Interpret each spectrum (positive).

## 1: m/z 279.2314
67.0546	66	C5H7+
69.0702	11	C5H9+
81.0700	100	C6H9+
83.0856	9	C6H11+
93.0700	13	C7H9+
95.0855	86	C7H11+
107.0856	12	C8H11+
109.1012	37	C8H13+
121.1012	13	C9H13+
123.1168	23	C9H15+
135.1169	9	C10H15+
137.1323	14	C10H17+
173.1327	10
279.2317	33	precursor
-> Composition C18H31O2+; not identified further. Class: Fatty Acyls. tR 297 s.

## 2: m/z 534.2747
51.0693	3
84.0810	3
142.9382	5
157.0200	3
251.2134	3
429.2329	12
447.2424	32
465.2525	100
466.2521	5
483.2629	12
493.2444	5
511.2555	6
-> Unknown. tR 283 s.

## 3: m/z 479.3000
81.0701	8	C6H9+
95.0857	10	C7H11+
107.0855	10	C8H11+
126.0218	9
147.1169	10	C11H15+
203.1790	28	C15H23+
213.1634	22	C16H21+
231.1745	100	C16H23O+
283.1699	9
301.1798	31	C19H25O3+
319.1889	15	C19H27O4+
403.2467	8	C24H35O5+ loss of C3H8O2
461.2916	21	C27H41O6+ loss of H2O
479.3017	10	precursor
-> Best ion formula, uncertain: C27H43O7+. tR 302 s.

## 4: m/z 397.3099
81.0701	15	C6H9+
95.0855	17	C7H11+
97.1013	10	C7H13+
105.0699	11	C8H9+
107.0857	10	C8H11+
109.1013	14	C8H13+
119.0853	11	C9H11+
145.1012	18	C11H13+
147.1168	13	C11H15+
159.1169	15	C12H15+
213.1638	11	C16H21+
241.1950	10	C18H25+
255.2095	12
397.3099	100	precursor
-> Composition C27H41O2+; not identified further. Class: Steroids and steroid derivatives. tR 299 s.

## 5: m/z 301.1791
81.0699	16	C6H9+
93.0701	11	C7H9+
95.0854	11	C7H11+
119.0853	12	C9H11+
149.0966	11	C10H13O+
149.1323	16	C11H17+
165.0910	100	C10H13O2+
187.1479	11	C14H19+
203.1070	27	C13H15O2+ loss of C6H10O
215.0586	14
226.1469	11
245.0816	11
283.1691	32	C19H23O2+ loss of H2O
301.1796	44	precursor
-> Composition C19H25O3+; not identified further. tR 297 s.

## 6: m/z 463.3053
105.0700	20	C8H9+
121.1012	12	C9H13+
126.0221	62
145.1013	20	C11H13+
157.1014	12	C12H13+
159.1168	24	C12H15+
171.1171	21	C13H15+
199.1467	19
211.1485	12	C16H19+
253.1945	59	C19H25+
271.2054	100	C19H27O+
290.2126	11
319.2429	23	C24H31+
337.2527	31	C24H33O+
-> C27H43O6+; most likely C27H42O6 as [M+H]+. No structure assigned. tR 301 s.

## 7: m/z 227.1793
81.0701	4	C6H9+
93.0701	6	C7H9+
95.0852	4	C7H11+
107.0855	3
119.0857	5	C9H11+
129.0698	3
143.0858	9	C11H11+ loss of C6H12
145.1011	4	C11H13+ loss of C6H10
157.1011	15	C12H13+ loss of C5H10
171.1170	89	C13H15+ loss of C4H8
183.1146	3
185.0964	3
185.1329	9	C14H17+ loss of C3H6
227.1794	100	precursor
-> Composition C17H23+; not identified further. tR 299 s.
Possible structures for C17H24O [M+H-H2O]+ (probability): Cc1ccc2c(c1)CCC(C)(O)CCC1(C)CC21 0.09 | 1,1,4a,6-tetramethyl-3,4,9,9a-tetrahydro-2H-fluoren-9-ol, Cc1ccc2c(c1)C1(C)CCCC(C)(C)C1C2O 0.06 | CC1(C)CCC(C)(C)c2cc3c(cc21)CCC3O 0.05 | other 0.80

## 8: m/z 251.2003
55.0547	18	C4H7+
67.0546	67	C5H7+
69.0702	18	C5H9+
81.0701	80	C6H9+
93.0699	25	C7H9+
95.0856	100	C7H11+
107.0855	22	C8H11+
109.1012	71	C8H13+
121.1011	24	C9H13+
123.1167	24	C9H15+
135.1166	21	C10H15+
215.1793	19	C16H23+ loss of 2 H2O
233.1898	27	C16H25O+ loss of H2O
251.2009	71	precursor
-> Composition C16H27O2+; not identified further. Class: Fatty Acyls. tR 281 s.

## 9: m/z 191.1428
81.0703	18	C6H9+
93.0703	30	C7H9+ loss of C6H10O
95.0860	21	C7H11+ loss of C6H8O
105.0703	21	C8H9+ loss of C5H10O
107.0858	19	C8H11+ loss of C5H8O
119.0858	24	C9H11+ loss of C4H8O
121.1016	18	C9H13+ loss of C4H6O
131.0855	34	C10H11+ loss of C3H8O
135.1172	19	C10H15+ loss of C3H4O
145.1012	35	C11H13+ loss of C2H6O
147.1170	18	C11H15+ loss of C2H4O
173.0970	23
173.1326	45	C13H17+ loss of H2O
191.1431	100	precursor
-> Composition C13H19O+; not identified further. tR 280 s.

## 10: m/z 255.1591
57.0703	9	C4H9+
95.0854	6	C7H11+
109.1012	17	C8H13+
125.0955	5	C8H13O+
135.0806	6	C9H11O+
137.0957	7	C9H13O+
139.0755	12	C8H11O2+
149.1325	12	C11H17+
151.1481	11	C11H19+
167.1432	8	C11H19O+ loss of C3H4O3
191.1428	5	C13H19O+ loss of CH2O2 + H2O
193.1581	5	C13H21O+ loss of CH2O3
195.1379	100	C12H19O2+ loss of C2H4O2
255.1565	6	precursor
-> Composition C14H23O4+; not identified further. tR 286 s.

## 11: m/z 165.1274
79.0544	13	C6H7+ loss of C5H10O
81.0700	36	C6H9+ loss of C5H8O
91.0543	17	C7H7+ loss of C4H10O
93.0699	25	C7H9+ loss of C4H8O
95.0856	15	C7H11+ loss of C4H6O
97.0648	14	C6H9O+ loss of C5H8
105.0699	32	C8H9+ loss of C3H8O
107.0855	16	C8H11+ loss of C3H6O
109.0648	12	C7H9O+ loss of C4H8
119.0855	34	C9H11+ loss of C2H6O
121.1012	37	C9H13+ loss of C2H4O
142.9669	42
147.1168	74	C11H15+ loss of H2O
165.1273	100	precursor
-> Composition C11H17O+; not identified further. Class: Organooxygen compounds. Possibly formed in the source. tR 301 s.

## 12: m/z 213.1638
81.0699	3	C6H9+
93.0699	7	C7H9+
95.0852	3	C7H11+
105.0699	7	C8H9+
107.0855	4	C8H11+
119.0855	10	C9H11+ loss of C7H10
121.1012	4	C9H13+ loss of C7H8
143.0857	11	C11H11+ loss of C5H10
145.1016	6	C11H13+ loss of C5H8
149.9402	8
157.1013	23	C12H13+ loss of C4H8
171.1168	21	C13H15+ loss of C3H6
185.1318	3	C14H17+ loss of C2H4
213.1639	100	precursor
-> Composition C16H21+; not identified further. tR 297 s.

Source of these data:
Organism or sample type: Mus musculus
Instrument: Q Exactive
Method: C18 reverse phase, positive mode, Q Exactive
Time: necropsy
Material: stool
Strain: C57BL/6N
Latitude and longitude as deposited: 42.06 N, 87.67 W
Extract: methanol-water (1:1)
Treatment: MV
Sleep: sleep deprivation
Study: ONR Primary - Stool
Accession: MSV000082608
